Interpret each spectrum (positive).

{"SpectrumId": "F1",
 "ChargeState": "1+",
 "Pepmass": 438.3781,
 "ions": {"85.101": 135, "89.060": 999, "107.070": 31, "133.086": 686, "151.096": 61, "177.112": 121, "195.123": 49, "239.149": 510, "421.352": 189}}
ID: Ion C23H52NO6+, likely [M+NH4]+ of C23H48O6; structure open. Eluted at 6.1 min.
Ranked candidates for C23H48O6 [M+NH4]+: 2-[2-[2-[2-(2-tridecoxyethoxy)ethoxy]ethoxy]ethoxy]ethanol, CCCCCCCCCCCCCOCCOCCOCCOCCOCCO, p=0.30; other, p=0.70
Peak formulas, by exact mass: 421.352 C23H49O6+ (NH3 lost); 239.149 C10H23O6+; 195.123 C8H19O5+; 151.096 C6H15O4+; 85.101 C6H13+

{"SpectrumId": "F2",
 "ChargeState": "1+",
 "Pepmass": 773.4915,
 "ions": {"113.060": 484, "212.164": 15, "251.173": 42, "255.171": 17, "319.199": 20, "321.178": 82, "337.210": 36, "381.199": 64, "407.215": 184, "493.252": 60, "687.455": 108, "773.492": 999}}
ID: No confident match or formula. Eluted at 6.9 min.

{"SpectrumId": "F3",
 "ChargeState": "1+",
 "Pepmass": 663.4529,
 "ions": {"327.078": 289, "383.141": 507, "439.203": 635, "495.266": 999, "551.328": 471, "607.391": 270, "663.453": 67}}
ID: No annotation. Eluted at 8.6 min.

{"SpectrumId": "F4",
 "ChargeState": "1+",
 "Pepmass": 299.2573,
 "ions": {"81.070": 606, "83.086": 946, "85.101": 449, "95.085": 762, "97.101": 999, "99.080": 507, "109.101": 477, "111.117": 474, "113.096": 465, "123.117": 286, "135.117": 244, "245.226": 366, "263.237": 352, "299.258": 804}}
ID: Composition C18H35O3+; not identified further. Eluted at 5.7 min.
Peak formulas, by exact mass: 299.258 C18H35O3+ precursor; 263.237 C18H31O+ (2 H2O lost); 245.226 C18H29+ (3 H2O lost); 135.117 C10H15+; 123.117 C9H15+; 113.096 C7H13O+; 111.117 C8H15+; 109.101 C8H13+; 99.080 C6H11O+; 97.101 C7H13+; 95.085 C7H11+; 85.101 C6H13+; 83.086 C6H11+; 81.070 C6H9+

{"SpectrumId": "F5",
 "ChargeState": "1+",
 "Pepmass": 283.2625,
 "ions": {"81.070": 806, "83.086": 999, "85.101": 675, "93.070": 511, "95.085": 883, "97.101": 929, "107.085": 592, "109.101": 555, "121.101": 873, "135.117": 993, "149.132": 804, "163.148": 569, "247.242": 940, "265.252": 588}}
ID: Composition C18H35O2+; not identified further. Eluted at 6.8 min.
Peak formulas, by exact mass: 265.252 C18H33O+ (H2O lost); 247.242 C18H31+ (2 H2O lost); 149.132 C11H17+; 135.117 C10H15+; 121.101 C9H13+; 109.101 C8H13+; 107.085 C8H11+; 97.101 C7H13+; 95.085 C7H11+; 93.070 C7H9+; 85.101 C6H13+; 83.086 C6H11+; 81.070 C6H9+

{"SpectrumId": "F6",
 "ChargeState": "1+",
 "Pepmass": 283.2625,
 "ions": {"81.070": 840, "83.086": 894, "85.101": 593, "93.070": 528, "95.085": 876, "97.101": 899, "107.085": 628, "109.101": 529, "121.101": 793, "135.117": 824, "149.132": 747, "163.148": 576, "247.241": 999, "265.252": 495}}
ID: Composition C18H35O2+; not identified further. Eluted at 6.5 min.
Peak formulas, by exact mass: 265.252 C18H33O+ (H2O lost); 247.241 C18H31+ (2 H2O lost); 149.132 C11H17+; 135.117 C10H15+; 121.101 C9H13+; 109.101 C8H13+; 107.085 C8H11+; 97.101 C7H13+; 95.085 C7H11+; 93.070 C7H9+; 85.101 C6H13+; 83.086 C6H11+; 81.070 C6H9+

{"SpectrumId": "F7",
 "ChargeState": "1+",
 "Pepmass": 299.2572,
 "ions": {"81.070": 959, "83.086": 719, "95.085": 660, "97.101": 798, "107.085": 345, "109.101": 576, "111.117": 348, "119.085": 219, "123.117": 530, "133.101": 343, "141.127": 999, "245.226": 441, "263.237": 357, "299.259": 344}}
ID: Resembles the [M+H]+ spectrum of FA 18:2 (m/z 281.2475); the precursor differs by +H2O. Ion formula C18H35O3+. Probably water added: a hydrated form, or a less dehydrated ion of the same compound; the site is not known. The scaffold is a hypothesis. Eluted at 6.3 min.
Peak formulas, by exact mass: 299.259 C18H35O3+ precursor; 263.237 C18H31O+ (2 H2O lost); 245.226 C18H29+ (3 H2O lost); 141.127 C9H17O+; 133.101 C10H13+; 123.117 C9H15+; 119.085 C9H11+; 111.117 C8H15+; 109.101 C8H13+; 107.085 C8H11+; 97.101 C7H13+; 95.085 C7H11+; 83.086 C6H11+; 81.070 C6H9+

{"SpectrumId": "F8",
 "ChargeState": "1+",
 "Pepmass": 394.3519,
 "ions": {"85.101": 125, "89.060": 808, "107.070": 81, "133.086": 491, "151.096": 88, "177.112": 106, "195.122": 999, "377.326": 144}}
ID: Ion C21H48NO5+, likely [M+NH4]+ of C21H44O5; structure open. Eluted at 6.0 min.
Ranked candidates for C21H44O5 [M+NH4]+: 2-[2-[2-(2-tridecoxyethoxy)ethoxy]ethoxy]ethanol, CCCCCCCCCCCCCOCCOCCOCCOCCO, p=0.13; 2-[2-[2-(2-tridecan-7-yloxyethoxy)ethoxy]ethoxy]ethanol, CCCCCCC(CCCCCC)OCCOCCOCCOCCO, p=0.06; CCCCCCCCCCCC(C)OCCOCCOCCOCCO (in silico), p=0.04; other, p=0.77
Peak formulas, by exact mass: 377.326 C21H45O5+ (NH3 lost); 195.122 C8H19O5+; 151.096 C6H15O4+; 107.070 C4H11O3+; 85.101 C6H13+

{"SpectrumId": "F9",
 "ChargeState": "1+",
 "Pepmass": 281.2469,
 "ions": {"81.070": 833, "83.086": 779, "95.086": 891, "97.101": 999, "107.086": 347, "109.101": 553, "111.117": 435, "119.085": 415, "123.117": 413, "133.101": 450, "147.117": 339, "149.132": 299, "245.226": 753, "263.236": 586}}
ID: Composition C18H33O2+; not identified further. Eluted at 6.5 min.
Peak formulas, by exact mass: 263.236 C18H31O+ (H2O lost); 245.226 C18H29+ (2 H2O lost); 149.132 C11H17+; 147.117 C11H15+; 133.101 C10H13+; 123.117 C9H15+; 119.085 C9H11+; 111.117 C8H15+; 109.101 C8H13+; 107.086 C8H11+; 97.101 C7H13+; 95.086 C7H11+; 83.086 C6H11+; 81.070 C6H9+

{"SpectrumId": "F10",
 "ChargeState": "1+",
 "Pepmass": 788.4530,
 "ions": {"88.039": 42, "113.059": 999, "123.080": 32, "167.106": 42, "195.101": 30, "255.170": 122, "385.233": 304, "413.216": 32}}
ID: No annotation. Eluted at 5.6 min.

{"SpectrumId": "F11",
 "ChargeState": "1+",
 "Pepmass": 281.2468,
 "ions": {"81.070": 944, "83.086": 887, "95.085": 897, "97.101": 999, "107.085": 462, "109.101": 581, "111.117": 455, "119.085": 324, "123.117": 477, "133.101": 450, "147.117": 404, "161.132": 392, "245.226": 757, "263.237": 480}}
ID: Composition C18H33O2+; not identified further. Eluted at 6.4 min.
Peak formulas, by exact mass: 263.237 C18H31O+ (H2O lost); 245.226 C18H29+ (2 H2O lost); 147.117 C11H15+; 133.101 C10H13+; 123.117 C9H15+; 119.085 C9H11+; 111.117 C8H15+; 109.101 C8H13+; 107.085 C8H11+; 97.101 C7H13+; 95.085 C7H11+; 83.086 C6H11+; 81.070 C6H9+

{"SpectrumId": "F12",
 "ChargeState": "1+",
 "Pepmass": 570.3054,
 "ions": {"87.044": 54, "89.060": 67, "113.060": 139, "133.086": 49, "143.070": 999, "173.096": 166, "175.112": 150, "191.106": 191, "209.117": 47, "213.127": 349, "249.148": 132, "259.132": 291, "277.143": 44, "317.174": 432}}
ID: Ion C32H44NO8+, likely [M+NH4]+ of C32H40O8; structure open. Eluted at 5.6 min.
Peak formulas, by exact mass: 317.174 C19H25O4+; 277.143 C16H21O4+; 259.132 C16H19O3+; 249.148 C15H21O3+; 213.127 C15H17O+; 209.117 C12H17O3+; 191.106 C12H15O2+; 175.112 C12H15O+; 173.096 C12H13O+; 143.070 C7H11O3+; 113.060 C6H9O2+; 87.044 C4H7O2+

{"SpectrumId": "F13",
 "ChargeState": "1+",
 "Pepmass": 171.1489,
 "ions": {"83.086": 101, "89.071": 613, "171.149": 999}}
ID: Ion C9H19N2O+, likely [M+H]+ of C9H18N2O; structure open. Eluted at 9.4 min.
Peak formulas, by exact mass: 171.149 C9H19N2O+ precursor; 89.071 C3H9N2O+ (C6H10 lost); 83.086 C6H11+ (C3H8N2O lost)

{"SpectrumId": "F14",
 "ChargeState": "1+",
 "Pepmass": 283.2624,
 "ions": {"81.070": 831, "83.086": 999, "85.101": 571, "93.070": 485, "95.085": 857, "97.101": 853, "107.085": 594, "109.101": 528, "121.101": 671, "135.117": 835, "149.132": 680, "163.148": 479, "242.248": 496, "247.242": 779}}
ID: Composition C18H35O2+; not identified further. Eluted at 5.7 min.
Peak formulas, by exact mass: 247.242 C18H31+ (2 H2O lost); 149.132 C11H17+; 135.117 C10H15+; 121.101 C9H13+; 109.101 C8H13+; 107.085 C8H11+; 97.101 C7H13+; 95.085 C7H11+; 93.070 C7H9+; 85.101 C6H13+; 83.086 C6H11+; 81.070 C6H9+

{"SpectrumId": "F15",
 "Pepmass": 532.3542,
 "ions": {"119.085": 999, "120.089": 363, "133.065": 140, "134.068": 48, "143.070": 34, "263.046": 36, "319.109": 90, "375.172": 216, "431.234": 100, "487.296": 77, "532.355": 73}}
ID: No confident match or formula. Eluted at 6.5 min.

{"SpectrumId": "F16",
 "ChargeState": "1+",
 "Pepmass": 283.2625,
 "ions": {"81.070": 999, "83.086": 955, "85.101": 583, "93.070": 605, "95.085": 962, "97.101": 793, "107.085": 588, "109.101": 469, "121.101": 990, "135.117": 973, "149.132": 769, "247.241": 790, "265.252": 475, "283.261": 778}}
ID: Ion C18H35O2+, likely [M+H]+ of C18H34O2; structure open. Eluted at 6.6 min.
Peak formulas, by exact mass: 283.261 C18H35O2+ precursor; 265.252 C18H33O+ (H2O lost); 247.241 C18H31+ (2 H2O lost); 149.132 C11H17+; 135.117 C10H15+; 121.101 C9H13+; 109.101 C8H13+; 107.085 C8H11+; 97.101 C7H13+; 95.085 C7H11+; 93.070 C7H9+; 85.101 C6H13+; 83.086 C6H11+; 81.070 C6H9+

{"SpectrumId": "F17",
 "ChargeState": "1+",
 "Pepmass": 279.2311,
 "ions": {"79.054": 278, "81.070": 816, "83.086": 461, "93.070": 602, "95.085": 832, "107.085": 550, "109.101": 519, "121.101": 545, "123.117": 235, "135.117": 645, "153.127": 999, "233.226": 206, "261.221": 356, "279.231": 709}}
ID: Composition C18H31O2+; not identified further. Eluted at 5.6 min.
Peak formulas, by exact mass: 279.231 C18H31O2+ precursor; 261.221 C18H29O+ (H2O lost); 233.226 C17H29+ (CH2O2 lost); 153.127 C10H17O+; 135.117 C10H15+; 123.117 C9H15+; 121.101 C9H13+; 109.101 C8H13+; 107.085 C8H11+; 95.085 C7H11+; 93.070 C7H9+; 83.086 C6H11+; 81.070 C6H9+; 79.054 C6H7+

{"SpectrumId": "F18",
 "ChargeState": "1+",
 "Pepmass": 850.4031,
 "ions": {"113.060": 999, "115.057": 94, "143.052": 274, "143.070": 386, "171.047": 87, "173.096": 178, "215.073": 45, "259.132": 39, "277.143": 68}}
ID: Unknown. Eluted at 5.7 min.

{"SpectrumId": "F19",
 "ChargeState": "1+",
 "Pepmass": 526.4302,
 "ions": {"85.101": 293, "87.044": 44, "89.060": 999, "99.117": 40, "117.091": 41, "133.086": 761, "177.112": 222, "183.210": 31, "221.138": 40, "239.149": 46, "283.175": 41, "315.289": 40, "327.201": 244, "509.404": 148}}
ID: Ion C27H60NO8+, likely [M+NH4]+ of C27H56O8; structure open. Class: Organooxygen compounds. Eluted at 5.8 min.
Ranked candidates for C27H56O8 [M+NH4]+: CCCCCCCCCCCCCOCCOCCOCCOCCOCCOCCOCCO, p=0.19; CCCCCCCCCCCC(C)OCCOCCOCCOCCOCCOCCOCCO (in silico), p=0.10; other, p=0.71
Peak formulas, by exact mass: 509.404 C27H57O8+ (NH3 lost); 327.201 C14H31O8+; 283.175 C12H27O7+; 239.149 C10H23O6+; 117.091 C6H13O2+; 87.044 C4H7O2+; 85.101 C6H13+

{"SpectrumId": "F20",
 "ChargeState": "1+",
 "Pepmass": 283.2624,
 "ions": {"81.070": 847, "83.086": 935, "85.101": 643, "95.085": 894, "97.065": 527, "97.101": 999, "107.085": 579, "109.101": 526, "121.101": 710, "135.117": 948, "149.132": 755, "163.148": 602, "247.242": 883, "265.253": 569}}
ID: Composition C18H35O2+; not identified further. Eluted at 6.2 min.
Peak formulas, by exact mass: 265.253 C18H33O+ (H2O lost); 247.242 C18H31+ (2 H2O lost); 149.132 C11H17+; 135.117 C10H15+; 121.101 C9H13+; 109.101 C8H13+; 107.085 C8H11+; 97.101 C7H13+; 97.065 C6H9O+; 95.085 C7H11+; 85.101 C6H13+; 83.086 C6H11+; 81.070 C6H9+

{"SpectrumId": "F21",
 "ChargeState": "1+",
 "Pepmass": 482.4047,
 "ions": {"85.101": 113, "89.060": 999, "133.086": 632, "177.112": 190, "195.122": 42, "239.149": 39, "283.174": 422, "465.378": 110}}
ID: Ion C25H56NO7+, likely [M+NH4]+ of C25H52O7; structure open. Eluted at 6.1 min.
Ranked candidates for C25H52O7 [M+NH4]+: CCCCCCCCCCCCCOCCOCCOCCOCCOCCOCCO, p=0.28; CCCCCCCCCCCC(C)OCCOCCOCCOCCOCCOCCO (in silico), p=0.06; other, p=0.66
Peak formulas, by exact mass: 465.378 C25H53O7+ (NH3 lost); 283.174 C12H27O7+; 195.122 C8H19O5+; 85.101 C6H13+

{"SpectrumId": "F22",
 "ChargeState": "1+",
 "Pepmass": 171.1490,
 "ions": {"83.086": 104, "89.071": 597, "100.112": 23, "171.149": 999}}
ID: Ion C9H19N2O+, likely [M+H]+ of C9H18N2O; structure open. Eluted at 8.9 min.
Ranked candidates for C9H18N2O [M+H]+: 2-amino-N-cyclohexylpropanamide, CC(N)C(=O)NC1CCCCC1, p=0.08; 2-(methylamino)-N-(1-methylcyclopentyl)acetamide, CNCC(=O)NC1(C)CCCC1, p=0.04; 1-Cyclohexyl-3-ethylurea, CCNC(=O)NC1CCCCC1, p=0.04; other, p=0.84
Peak formulas, by exact mass: 171.149 C9H19N2O+ precursor; 89.071 C3H9N2O+ (C6H10 lost); 83.086 C6H11+ (C3H8N2O lost)

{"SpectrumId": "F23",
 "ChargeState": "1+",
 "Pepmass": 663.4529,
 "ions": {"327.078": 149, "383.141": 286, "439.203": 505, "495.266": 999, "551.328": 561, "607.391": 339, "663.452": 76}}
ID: C42H63O4P, seen as [M+H]+. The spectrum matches Tris(2,4-di-tert-butylphenyl)phosphate, CC(C)(C)c1ccc(OP(=O)(Oc2ccc(C(C)(C)C)cc2C(C)(C)C)Oc2ccc(C(C)(C)C)cc2C(C)(C)C)c(C(C)(C)C)c1 (MSI level 2). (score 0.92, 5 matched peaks). Eluted at 8.7 min.
Peak formulas, by exact mass: 663.452 C42H64O4P+ precursor; 607.391 C38H56O4P+ (C4H8 lost); 551.328 C34H48O4P+; 495.266 C30H40O4P+; 439.203 C26H32O4P+; 383.141 C22H24O4P+

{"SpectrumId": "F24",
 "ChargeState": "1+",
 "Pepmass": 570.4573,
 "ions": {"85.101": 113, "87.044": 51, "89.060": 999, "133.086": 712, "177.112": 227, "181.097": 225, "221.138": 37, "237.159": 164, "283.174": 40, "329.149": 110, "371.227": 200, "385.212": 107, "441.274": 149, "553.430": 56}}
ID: Ion C29H64NO9+, likely [M+NH4]+ of C29H60O9; structure open. Eluted at 6.0 min.
Ranked candidates for C29H60O9 [M+NH4]+: CCCCCCCCCCCC(C)OCCOCCOCCOCCOCCOCCOCCOCCO, p=0.26; CCCCCCCCCCCCCOCCOCCOCCOCCOCCOCCOCCOCCO, p=0.14; CCCCCCCCCCC(CC)OCCOCCOCCOCCOCCOCCOCCOCCO (in silico), p=0.04; CCCCCCC(CCCCCC)OCCOCCOCCOCCOCCOCCOCCOCCO (in silico), p=0.03; other, p=0.53
Peak formulas, by exact mass: 553.430 C29H61O9+ (NH3 lost); 371.227 C16H35O9+; 283.174 C12H27O7+; 177.112 C8H17O4+; 133.086 C6H13O3+; 89.060 C4H9O2+; 87.044 C4H7O2+; 85.101 C6H13+

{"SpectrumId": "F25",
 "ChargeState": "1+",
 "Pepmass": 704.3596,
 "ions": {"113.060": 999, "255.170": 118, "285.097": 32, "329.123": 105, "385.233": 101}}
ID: No annotation. Eluted at 6.0 min.

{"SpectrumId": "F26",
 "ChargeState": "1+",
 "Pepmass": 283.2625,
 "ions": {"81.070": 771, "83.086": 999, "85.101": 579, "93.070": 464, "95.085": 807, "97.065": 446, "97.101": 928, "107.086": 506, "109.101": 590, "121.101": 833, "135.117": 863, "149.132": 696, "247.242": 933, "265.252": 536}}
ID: Composition C18H35O2+; not identified further. Eluted at 6.9 min.
Peak formulas, by exact mass: 265.252 C18H33O+ (H2O lost); 247.242 C18H31+ (2 H2O lost); 149.132 C11H17+; 135.117 C10H15+; 121.101 C9H13+; 109.101 C8H13+; 107.086 C8H11+; 97.101 C7H13+; 97.065 C6H9O+; 95.085 C7H11+; 93.070 C7H9+; 85.101 C6H13+; 83.086 C6H11+; 81.070 C6H9+

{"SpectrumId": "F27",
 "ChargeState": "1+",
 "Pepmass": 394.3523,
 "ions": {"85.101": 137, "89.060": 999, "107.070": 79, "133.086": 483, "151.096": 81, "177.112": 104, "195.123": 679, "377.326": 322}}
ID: Ion C21H48NO5+, likely [M+NH4]+ of C21H44O5; structure open. Eluted at 6.1 min.
Ranked candidates for C21H44O5 [M+NH4]+: 2-[2-[2-(2-tridecoxyethoxy)ethoxy]ethoxy]ethanol, CCCCCCCCCCCCCOCCOCCOCCOCCO, p=0.13; 2-[2-[2-(2-tridecan-7-yloxyethoxy)ethoxy]ethoxy]ethanol, CCCCCCC(CCCCCC)OCCOCCOCCOCCO, p=0.06; CCCCCCCCCCCC(C)OCCOCCOCCOCCO (in silico), p=0.04; other, p=0.77
Peak formulas, by exact mass: 377.326 C21H45O5+ (NH3 lost); 195.123 C8H19O5+; 151.096 C6H15O4+; 107.070 C4H11O3+; 85.101 C6H13+

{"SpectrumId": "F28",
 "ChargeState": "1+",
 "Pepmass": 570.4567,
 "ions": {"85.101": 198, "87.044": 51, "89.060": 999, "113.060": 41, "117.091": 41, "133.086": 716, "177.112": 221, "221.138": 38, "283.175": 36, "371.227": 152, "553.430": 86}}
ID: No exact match. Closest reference: Polidocanol, CCCCCCCCCCCCOCCOCCOCCOCCOCCOCCOCCOCCOCCO ([M+NH4]+ 600.4681), shifted by -30.0106 (-CH2O). Likely C29H60O9, observed as [M+NH4]+. The scaffold is a hypothesis. Eluted at 5.8 min.
Peak formulas, by exact mass: 553.430 C29H61O9+ (NH3 lost); 371.227 C16H35O9+; 283.175 C12H27O7+; 221.138 C10H21O5+; 177.112 C8H17O4+; 133.086 C6H13O3+; 117.091 C6H13O2+; 89.060 C4H9O2+; 87.044 C4H7O2+; 85.101 C6H13+

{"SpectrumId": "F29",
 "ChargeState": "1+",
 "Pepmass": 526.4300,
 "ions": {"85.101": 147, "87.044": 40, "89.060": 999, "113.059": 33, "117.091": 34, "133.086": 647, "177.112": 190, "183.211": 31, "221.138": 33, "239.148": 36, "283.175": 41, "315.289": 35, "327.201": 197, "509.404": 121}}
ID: Ion C27H60NO8+, likely [M+NH4]+ of C27H56O8; structure open. Eluted at 6.1 min.
Ranked candidates for C27H56O8 [M+NH4]+: CCCCCCCCCCCCCOCCOCCOCCOCCOCCOCCOCCO, p=0.19; CCCCCCCCCCCC(C)OCCOCCOCCOCCOCCOCCOCCO (in silico), p=0.10; other, p=0.71
Peak formulas, by exact mass: 509.404 C27H57O8+ (NH3 lost); 327.201 C14H31O8+; 283.175 C12H27O7+; 85.101 C6H13+

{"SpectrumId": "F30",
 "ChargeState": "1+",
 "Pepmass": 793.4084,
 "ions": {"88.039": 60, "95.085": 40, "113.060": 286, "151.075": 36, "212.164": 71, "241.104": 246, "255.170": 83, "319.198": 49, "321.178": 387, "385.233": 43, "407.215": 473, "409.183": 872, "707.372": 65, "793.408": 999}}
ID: Not annotated. Eluted at 5.6 min.

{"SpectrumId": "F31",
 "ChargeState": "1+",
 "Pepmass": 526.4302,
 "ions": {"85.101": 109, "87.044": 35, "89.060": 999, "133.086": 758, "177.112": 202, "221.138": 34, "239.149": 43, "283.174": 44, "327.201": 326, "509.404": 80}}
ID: Ion C27H60NO8+, likely [M+NH4]+ of C27H56O8; structure open. Class: Organooxygen compounds. Eluted at 6.0 min.
Ranked candidates for C27H56O8 [M+NH4]+: CCCCCCCCCCCCCOCCOCCOCCOCCOCCOCCOCCO, p=0.19; CCCCCCCCCCCC(C)OCCOCCOCCOCCOCCOCCOCCO (in silico), p=0.10; other, p=0.71
Peak formulas, by exact mass: 509.404 C27H57O8+ (NH3 lost); 327.201 C14H31O8+; 283.174 C12H27O7+; 239.149 C10H23O6+; 85.101 C6H13+

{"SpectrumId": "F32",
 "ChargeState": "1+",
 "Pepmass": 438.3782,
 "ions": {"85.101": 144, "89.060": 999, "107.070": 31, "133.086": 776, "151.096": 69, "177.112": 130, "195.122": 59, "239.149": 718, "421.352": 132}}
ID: Ion C23H52NO6+, likely [M+NH4]+ of C23H48O6; structure open. Eluted at 6.0 min.
Ranked candidates for C23H48O6 [M+NH4]+: 2-[2-[2-[2-(2-tridecoxyethoxy)ethoxy]ethoxy]ethoxy]ethanol, CCCCCCCCCCCCCOCCOCCOCCOCCOCCO, p=0.30; other, p=0.70
Peak formulas, by exact mass: 421.352 C23H49O6+ (NH3 lost); 239.149 C10H23O6+; 195.122 C8H19O5+; 151.096 C6H15O4+; 85.101 C6H13+

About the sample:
Source: Homo sapiens
MS platform: Q Exactive
Preparation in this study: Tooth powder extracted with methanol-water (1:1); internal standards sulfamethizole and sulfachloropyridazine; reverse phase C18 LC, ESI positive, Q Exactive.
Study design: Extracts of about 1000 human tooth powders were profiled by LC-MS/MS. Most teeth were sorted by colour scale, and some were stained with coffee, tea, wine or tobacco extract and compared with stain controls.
Sample metadata: extract: methanol-water (1:1); clinical group: no disease reported; material: tooth powder; method: C18 reverse phase, ESI positive, Q Exactive
Dataset: phase2 1000 teeth
Tags: Teeth, Stains
